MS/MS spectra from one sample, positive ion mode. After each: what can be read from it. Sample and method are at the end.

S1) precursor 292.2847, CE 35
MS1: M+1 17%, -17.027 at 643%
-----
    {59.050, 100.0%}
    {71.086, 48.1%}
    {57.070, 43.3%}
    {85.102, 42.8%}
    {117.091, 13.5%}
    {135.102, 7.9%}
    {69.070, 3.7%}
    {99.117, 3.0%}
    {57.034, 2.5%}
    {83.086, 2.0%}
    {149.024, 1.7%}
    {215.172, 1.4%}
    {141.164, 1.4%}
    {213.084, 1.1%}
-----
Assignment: C16H38NO3+; most likely C16H34O3 as [M+NH4]+. No structure assigned. Estimated probability 0.95. RT = 15.9 min.
Fragment ions: 135.102 = C6H15O3+; 117.091 = C6H13O2+; 85.102 = C6H13+; 71.086 = C5H11+; 59.050 = C3H7O+; 57.070 = C4H9+

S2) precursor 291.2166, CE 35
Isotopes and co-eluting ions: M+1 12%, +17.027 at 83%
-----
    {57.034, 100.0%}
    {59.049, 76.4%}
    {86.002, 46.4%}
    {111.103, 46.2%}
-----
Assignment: Composition C15H31O5+; not identified further. Estimated probability 0.91. RT = 15.8 min.
Structure candidates, most likely first: 2-[2-[2-(2-prop-2-enoxypropoxy)propoxy]propoxy]propan-1-ol, C=CCOC(C)COC(C)COC(C)COC(C)CO as [M+H]+ 7%; PPG (5), CC(O)COC(C)COC(C)COC(C)COC(C)CO as [M+H-H2O]+ 3%; something else 90%
Fragment ions: 59.049 = C3H7O+; 57.034 = C3H5O+

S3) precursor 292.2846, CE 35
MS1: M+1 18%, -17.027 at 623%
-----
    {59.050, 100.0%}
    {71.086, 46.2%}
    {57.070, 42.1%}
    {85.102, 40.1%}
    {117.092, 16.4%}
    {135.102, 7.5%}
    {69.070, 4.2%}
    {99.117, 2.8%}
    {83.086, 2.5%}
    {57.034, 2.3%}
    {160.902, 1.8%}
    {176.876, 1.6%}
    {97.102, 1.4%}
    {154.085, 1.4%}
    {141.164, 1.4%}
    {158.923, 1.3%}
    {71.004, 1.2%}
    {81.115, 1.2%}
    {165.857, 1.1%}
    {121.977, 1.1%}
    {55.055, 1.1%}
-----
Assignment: C16H38NO3+; most likely C16H34O3 as [M+NH4]+. No structure assigned. Estimated probability 0.95. RT = 15.8 min.
Fragment ions: 135.102 = C6H15O3+; 117.092 = C6H13O2+; 85.102 = C6H13+; 71.086 = C5H11+; 69.070 = C5H9+; 59.050 = C3H7O+; 57.070 = C4H9+

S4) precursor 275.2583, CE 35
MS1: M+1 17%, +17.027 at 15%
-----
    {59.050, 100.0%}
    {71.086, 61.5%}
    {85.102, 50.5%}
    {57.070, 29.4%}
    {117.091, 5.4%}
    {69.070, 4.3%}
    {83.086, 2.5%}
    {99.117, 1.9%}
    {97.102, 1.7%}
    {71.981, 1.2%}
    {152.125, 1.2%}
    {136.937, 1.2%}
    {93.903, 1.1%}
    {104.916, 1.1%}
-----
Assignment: C16H35O3+; most likely C16H34O3 as [M+H]+. No structure assigned. Estimated probability 0.99. RT = 15.9 min.
Structure candidates for C16H34O3 [M+H]+, most likely first: 1-(1-decoxypropan-2-yloxy)propan-2-ol, CCCCCCCCCCOCC(C)OCC(C)O 11%; CC(C)CCCC(C)CCOCC(C)OCC(C)O (in silico) 8%; something else 81%
Fragment ions: 117.091 = C6H13O2+; 85.102 = C6H13+; 71.086 = C5H11+; 69.070 = C5H9+; 59.050 = C3H7O+; 57.070 = C4H9+

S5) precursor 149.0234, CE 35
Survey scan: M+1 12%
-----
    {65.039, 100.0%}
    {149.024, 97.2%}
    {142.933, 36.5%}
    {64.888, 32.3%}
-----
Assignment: Composition C8H5O3+; not identified further. Estimated probability 1.00. RT = 15.8 min.
Fragment ions: 149.024 = precursor; 65.039 = C5H5+

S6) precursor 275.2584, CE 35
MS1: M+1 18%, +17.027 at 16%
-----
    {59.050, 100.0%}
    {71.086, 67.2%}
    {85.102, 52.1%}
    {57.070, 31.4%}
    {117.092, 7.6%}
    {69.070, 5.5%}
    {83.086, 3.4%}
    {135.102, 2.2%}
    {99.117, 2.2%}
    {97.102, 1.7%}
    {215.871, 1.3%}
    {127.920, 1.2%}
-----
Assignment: C16H35O3+; most likely C16H34O3 as [M+H]+. No structure assigned. Estimated probability 0.99. RT = 15.7 min.
Structure candidates for C16H34O3 [M+H]+, most likely first: 1-(1-decoxypropan-2-yloxy)propan-2-ol, CCCCCCCCCCOCC(C)OCC(C)O 11%; CC(C)CCCC(C)CCOCC(C)OCC(C)O (in silico) 8%; something else 81%
Fragment ions: 117.092 = C6H13O2+; 85.102 = C6H13+; 71.086 = C5H11+; 69.070 = C5H9+; 59.050 = C3H7O+; 57.070 = C4H9+

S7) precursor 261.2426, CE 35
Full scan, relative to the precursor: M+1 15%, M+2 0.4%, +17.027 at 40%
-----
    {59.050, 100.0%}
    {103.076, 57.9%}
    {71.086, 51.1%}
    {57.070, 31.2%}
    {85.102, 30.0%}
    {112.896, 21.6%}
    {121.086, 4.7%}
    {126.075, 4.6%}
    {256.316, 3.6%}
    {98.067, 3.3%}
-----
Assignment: C15H33O3+; most likely C15H32O3 as [M+H]+. No structure assigned. Likely class: Organooxygen compounds. Estimated probability 0.97. RT = 15.7 min.
Structure candidates for C15H32O3 [M+H]+, most likely first: 1-[2-(2-methoxyethoxy)ethoxy]decane, CCCCCCCCCCOCCOCCOC 45%; something else 55%
Fragment ions: 121.086 = C5H13O3+; 103.076 = C5H11O2+; 85.102 = C6H13+; 71.086 = C5H11+; 59.050 = C3H7O+; 57.070 = C4H9+

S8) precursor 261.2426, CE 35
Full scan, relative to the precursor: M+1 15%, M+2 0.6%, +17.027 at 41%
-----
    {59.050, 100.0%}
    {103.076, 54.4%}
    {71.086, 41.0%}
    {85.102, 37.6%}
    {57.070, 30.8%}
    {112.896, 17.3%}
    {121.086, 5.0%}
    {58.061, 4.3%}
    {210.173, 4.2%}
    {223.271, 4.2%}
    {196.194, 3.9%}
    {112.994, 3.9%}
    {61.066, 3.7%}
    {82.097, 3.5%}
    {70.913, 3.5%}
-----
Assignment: C15H33O3+; most likely C15H32O3 as [M+H]+. No structure assigned. Likely class: Organooxygen compounds. Estimated probability 0.97. RT = 16.0 min.
Structure candidates for C15H32O3 [M+H]+, most likely first: 1-[2-(2-methoxyethoxy)ethoxy]decane, CCCCCCCCCCOCCOCCOC 45%; something else 55%
Fragment ions: 121.086 = C5H13O3+; 103.076 = C5H11O2+; 85.102 = C6H13+; 71.086 = C5H11+; 59.050 = C3H7O+; 57.070 = C4H9+

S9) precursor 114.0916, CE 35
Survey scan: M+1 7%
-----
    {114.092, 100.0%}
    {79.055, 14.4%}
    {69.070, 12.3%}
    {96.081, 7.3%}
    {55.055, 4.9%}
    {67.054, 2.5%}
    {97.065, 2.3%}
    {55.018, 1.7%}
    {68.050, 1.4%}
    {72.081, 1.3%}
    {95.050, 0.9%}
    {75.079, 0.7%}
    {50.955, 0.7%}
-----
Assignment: Composition C6H12NO+; not identified further. Estimated probability 1.00. RT = 15.7 min.
Fragment ions: 114.092 = precursor; 97.065 = C6H9O+; 96.081 = C6H10N+; 79.055 = C6H7+; 72.081 = C4H10N+; 69.070 = C5H9+; 68.050 = C4H6N+; 67.054 = C5H7+; 55.055 = C4H7+; 55.018 = C3H3O+

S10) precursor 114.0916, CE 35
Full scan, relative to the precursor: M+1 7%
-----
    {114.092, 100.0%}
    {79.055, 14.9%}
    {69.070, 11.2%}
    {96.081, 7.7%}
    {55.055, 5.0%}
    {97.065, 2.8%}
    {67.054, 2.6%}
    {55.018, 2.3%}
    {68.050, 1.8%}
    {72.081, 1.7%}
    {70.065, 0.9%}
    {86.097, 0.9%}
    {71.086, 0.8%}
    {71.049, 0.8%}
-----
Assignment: Composition C6H12NO+; not identified further. Estimated probability 1.00. RT = 15.8 min.
Fragment ions: 114.092 = precursor; 97.065 = C6H9O+; 96.081 = C6H10N+; 86.097 = C5H12N+; 79.055 = C6H7+; 72.081 = C4H10N+; 71.086 = C5H11+; 71.049 = C4H7O+; 70.065 = C4H8N+; 69.070 = C5H9+; 68.050 = C4H6N+; 67.054 = C5H7+; 55.055 = C4H7+; 55.018 = C3H3O+

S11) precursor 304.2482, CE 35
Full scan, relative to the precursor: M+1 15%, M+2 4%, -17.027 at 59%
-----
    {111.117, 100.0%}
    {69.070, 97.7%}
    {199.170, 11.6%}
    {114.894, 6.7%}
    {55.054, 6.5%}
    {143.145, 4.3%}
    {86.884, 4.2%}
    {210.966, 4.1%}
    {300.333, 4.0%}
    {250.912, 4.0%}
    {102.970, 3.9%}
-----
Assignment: [M+NH4]+ of C16H30O4: 2,2,4-Trimethyl-1,3-pentadienol diisobutyrate, CC(C)C(=O)OCC(C)(C)C(OC(=O)C(C)C)C(C)C. Likely class: Carboxylic acids and derivatives. Estimated probability 0.90. RT = 15.9 min.
Structure candidates for C16H30O4 [M+NH4]+, most likely first: 2,2,4-Trimethyl-1,3-pentadienol diisobutyrate, CC(C)C(=O)OCC(C)(C)C(OC(=O)C(C)C)C(C)C 90%; something else 10%
Fragment ions: 199.170 = C12H23O2+; 143.145 = C9H19O+; 111.117 = C8H15+; 69.070 = C5H9+; 55.054 = C4H7+

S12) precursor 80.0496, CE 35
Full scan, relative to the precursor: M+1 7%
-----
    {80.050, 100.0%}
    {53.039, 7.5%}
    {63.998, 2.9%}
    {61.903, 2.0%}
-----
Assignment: Composition C5H6N+; not identified further. Estimated probability 1.00. RT = 15.9 min.
Fragment ions: 80.050 = precursor; 53.039 = C4H5+

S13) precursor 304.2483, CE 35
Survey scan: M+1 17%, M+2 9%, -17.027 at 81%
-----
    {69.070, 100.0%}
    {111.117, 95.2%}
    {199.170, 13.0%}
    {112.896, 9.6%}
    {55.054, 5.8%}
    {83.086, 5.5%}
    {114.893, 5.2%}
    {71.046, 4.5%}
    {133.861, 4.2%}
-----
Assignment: [M+NH4]+ of C16H30O4: 2,2,4-Trimethyl-1,3-pentadienol diisobutyrate, CC(C)C(=O)OCC(C)(C)C(OC(=O)C(C)C)C(C)C. Likely class: Carboxylic acids and derivatives. Estimated probability 0.91. RT = 15.8 min.
Structure candidates for C16H30O4 [M+NH4]+, most likely first: 2,2,4-Trimethyl-1,3-pentadienol diisobutyrate, CC(C)C(=O)OCC(C)(C)C(OC(=O)C(C)C)C(C)C 91%; something else 9%
Fragment ions: 199.170 = C12H23O2+; 111.117 = C8H15+; 83.086 = C6H11+; 69.070 = C5H9+; 55.054 = C4H7+

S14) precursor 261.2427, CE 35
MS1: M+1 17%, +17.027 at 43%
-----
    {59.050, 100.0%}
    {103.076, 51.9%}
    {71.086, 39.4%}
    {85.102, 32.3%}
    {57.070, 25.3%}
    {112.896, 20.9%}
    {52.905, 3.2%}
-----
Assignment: C15H33O3+; most likely C15H32O3 as [M+H]+. No structure assigned. Likely class: Organooxygen compounds. Estimated probability 0.97. RT = 15.9 min.
Structure candidates for C15H32O3 [M+H]+, most likely first: 1-[2-(2-methoxyethoxy)ethoxy]decane, CCCCCCCCCCOCCOCCOC 45%; something else 55%
Fragment ions: 103.076 = C5H11O2+; 85.102 = C6H13+; 71.086 = C5H11+; 59.050 = C3H7O+; 57.070 = C4H9+

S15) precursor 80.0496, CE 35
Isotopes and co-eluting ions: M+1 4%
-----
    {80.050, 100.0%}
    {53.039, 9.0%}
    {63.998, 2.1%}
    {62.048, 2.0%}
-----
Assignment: Composition C5H6N+; not identified further. May be an in-source fragment. Estimated probability 1.00. RT = 15.8 min.
Fragment ions: 80.050 = precursor; 53.039 = C4H5+

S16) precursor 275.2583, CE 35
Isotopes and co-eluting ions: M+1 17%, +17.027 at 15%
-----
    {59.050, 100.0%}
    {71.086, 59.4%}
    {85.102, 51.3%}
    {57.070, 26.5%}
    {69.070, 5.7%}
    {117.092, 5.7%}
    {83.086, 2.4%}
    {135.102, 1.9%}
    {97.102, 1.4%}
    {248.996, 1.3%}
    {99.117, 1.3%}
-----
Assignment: C16H35O3+; most likely C16H34O3 as [M+H]+. No structure assigned. Estimated probability 0.99. RT = 15.6 min.
Structure candidates for C16H34O3 [M+H]+, most likely first: 1-(1-decoxypropan-2-yloxy)propan-2-ol, CCCCCCCCCCOCC(C)OCC(C)O 11%; CC(C)CCCC(C)CCOCC(C)OCC(C)O (in silico) 8%; something else 81%
Fragment ions: 117.092 = C6H13O2+; 85.102 = C6H13+; 71.086 = C5H11+; 69.070 = C5H9+; 59.050 = C3H7O+; 57.070 = C4H9+

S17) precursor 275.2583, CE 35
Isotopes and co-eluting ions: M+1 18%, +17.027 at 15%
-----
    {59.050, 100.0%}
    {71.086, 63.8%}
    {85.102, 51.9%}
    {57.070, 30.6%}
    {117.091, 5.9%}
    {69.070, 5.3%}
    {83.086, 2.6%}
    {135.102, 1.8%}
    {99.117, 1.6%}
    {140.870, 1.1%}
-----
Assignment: C16H35O3+; most likely C16H34O3 as [M+H]+. No structure assigned. Estimated probability 0.99. RT = 15.8 min.
Structure candidates for C16H34O3 [M+H]+, most likely first: 1-(1-decoxypropan-2-yloxy)propan-2-ol, CCCCCCCCCCOCC(C)OCC(C)O 11%; CC(C)CCCC(C)CCOCC(C)OCC(C)O (in silico) 8%; something else 81%
Fragment ions: 117.091 = C6H13O2+; 85.102 = C6H13+; 71.086 = C5H11+; 69.070 = C5H9+; 59.050 = C3H7O+; 57.070 = C4H9+

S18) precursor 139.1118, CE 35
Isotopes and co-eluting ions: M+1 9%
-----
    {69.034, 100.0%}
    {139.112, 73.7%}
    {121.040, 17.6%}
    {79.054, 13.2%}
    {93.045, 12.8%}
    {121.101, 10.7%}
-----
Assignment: Composition C9H15O+; not identified further. Likely class: Organooxygen compounds. Estimated probability 1.00. RT = 15.9 min.
Fragment ions: 139.112 = precursor; 121.101 = C9H13+; 79.054 = C6H7+; 69.034 = C4H5O+

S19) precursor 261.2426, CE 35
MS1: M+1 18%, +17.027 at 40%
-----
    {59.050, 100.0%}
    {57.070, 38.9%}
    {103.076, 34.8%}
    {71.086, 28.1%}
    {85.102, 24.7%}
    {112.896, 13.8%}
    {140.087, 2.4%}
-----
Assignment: C15H33O3+; most likely C15H32O3 as [M+H]+. No structure assigned. Likely class: Organooxygen compounds. Estimated probability 0.97. RT = 15.8 min.
Structure candidates for C15H32O3 [M+H]+, most likely first: 1-[2-(2-methoxyethoxy)ethoxy]decane, CCCCCCCCCCOCCOCCOC 45%; something else 55%
Fragment ions: 103.076 = C5H11O2+; 85.102 = C6H13+; 71.086 = C5H11+; 59.050 = C3H7O+; 57.070 = C4H9+

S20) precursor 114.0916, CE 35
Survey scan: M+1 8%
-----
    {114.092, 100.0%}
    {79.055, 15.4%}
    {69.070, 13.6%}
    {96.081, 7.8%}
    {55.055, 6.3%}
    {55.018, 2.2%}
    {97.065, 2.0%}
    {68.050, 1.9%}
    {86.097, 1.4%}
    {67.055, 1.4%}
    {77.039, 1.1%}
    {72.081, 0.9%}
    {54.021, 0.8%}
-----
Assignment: Composition C6H12NO+; not identified further. Estimated probability 1.00. RT = 15.9 min.
Fragment ions: 114.092 = precursor; 97.065 = C6H9O+; 96.081 = C6H10N+; 86.097 = C5H12N+; 79.055 = C6H7+; 72.081 = C4H10N+; 69.070 = C5H9+; 68.050 = C4H6N+; 67.055 = C5H7+; 55.055 = C4H7+; 55.018 = C3H3O+

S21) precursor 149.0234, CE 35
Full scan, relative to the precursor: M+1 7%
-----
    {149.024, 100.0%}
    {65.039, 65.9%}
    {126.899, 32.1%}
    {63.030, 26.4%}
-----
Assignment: Composition C8H5O3+; not identified further. Estimated probability 0.95. RT = 15.7 min.
Fragment ions: 149.024 = precursor; 65.039 = C5H5+

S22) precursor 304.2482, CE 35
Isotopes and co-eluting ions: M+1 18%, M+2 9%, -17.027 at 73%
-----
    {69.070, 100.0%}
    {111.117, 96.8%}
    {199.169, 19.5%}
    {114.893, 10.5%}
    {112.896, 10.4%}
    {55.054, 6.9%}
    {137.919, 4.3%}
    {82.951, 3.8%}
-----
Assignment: [M+NH4]+ of C16H30O4: 2,2,4-Trimethyl-1,3-pentadienol diisobutyrate, CC(C)C(=O)OCC(C)(C)C(OC(=O)C(C)C)C(C)C. Likely class: Carboxylic acids and derivatives. Estimated probability 0.91. RT = 15.7 min.
Structure candidates for C16H30O4 [M+NH4]+, most likely first: 2,2,4-Trimethyl-1,3-pentadienol diisobutyrate, CC(C)C(=O)OCC(C)(C)C(OC(=O)C(C)C)C(C)C 91%; something else 9%
Fragment ions: 199.169 = C12H23O2+; 111.117 = C8H15+; 69.070 = C5H9+; 55.054 = C4H7+

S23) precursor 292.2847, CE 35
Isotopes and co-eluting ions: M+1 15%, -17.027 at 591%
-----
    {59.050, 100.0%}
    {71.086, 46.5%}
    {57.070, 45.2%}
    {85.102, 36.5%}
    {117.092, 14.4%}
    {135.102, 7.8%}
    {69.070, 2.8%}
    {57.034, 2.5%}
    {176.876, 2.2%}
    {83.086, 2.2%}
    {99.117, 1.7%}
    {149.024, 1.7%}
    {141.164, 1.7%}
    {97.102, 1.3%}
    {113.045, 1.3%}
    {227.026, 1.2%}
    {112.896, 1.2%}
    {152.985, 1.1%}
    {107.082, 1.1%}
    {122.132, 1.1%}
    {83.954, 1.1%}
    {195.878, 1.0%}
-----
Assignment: C16H38NO3+; most likely C16H34O3 as [M+NH4]+. No structure assigned. Estimated probability 0.95. RT = 15.7 min.
Fragment ions: 135.102 = C6H15O3+; 117.092 = C6H13O2+; 85.102 = C6H13+; 71.086 = C5H11+; 59.050 = C3H7O+; 57.070 = C4H9+

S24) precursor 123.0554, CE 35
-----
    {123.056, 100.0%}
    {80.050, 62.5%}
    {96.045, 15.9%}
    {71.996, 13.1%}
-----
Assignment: C6H7N2O+; most likely C6H6N2O as [M+H]+. No structure assigned. Likely class: Pyridines and derivatives. Estimated probability 0.98. RT = 15.9 min.
Structure candidates for C6H6N2O [M+H]+, most likely first: Nicotinamide, NC(=O)c1cccnc1 26%; Isonicotinamide, NC(=O)c1ccncc1 17%; something else 57%
Fragment ions: 123.056 = precursor; 96.045 = C5H6NO+; 80.050 = C5H6N+

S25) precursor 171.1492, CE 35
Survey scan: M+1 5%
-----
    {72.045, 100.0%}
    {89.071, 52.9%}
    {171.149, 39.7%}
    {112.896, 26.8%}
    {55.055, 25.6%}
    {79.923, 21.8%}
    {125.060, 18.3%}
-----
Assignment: C9H19N2O+; most likely C9H18N2O as [M+H]+. No structure assigned. Estimated probability 0.94. RT = 15.9 min.
Structure candidates for C9H18N2O [M+H]+, most likely first: 3-Cyclohexyl-1,1-dimethylurea, CN(C)C(=O)NC1CCCCC1 25%; something else 75%
Fragment ions: 171.149 = precursor; 89.071 = C3H9N2O+; 72.045 = C3H6NO+; 55.055 = C4H7+

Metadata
Organism or sample type: Vibrio cholerae
Acquired on: Thermo Fusion Orbitrap
Material: bacterial cells
Method: hilic pos
Strain: N16961 background
Sample: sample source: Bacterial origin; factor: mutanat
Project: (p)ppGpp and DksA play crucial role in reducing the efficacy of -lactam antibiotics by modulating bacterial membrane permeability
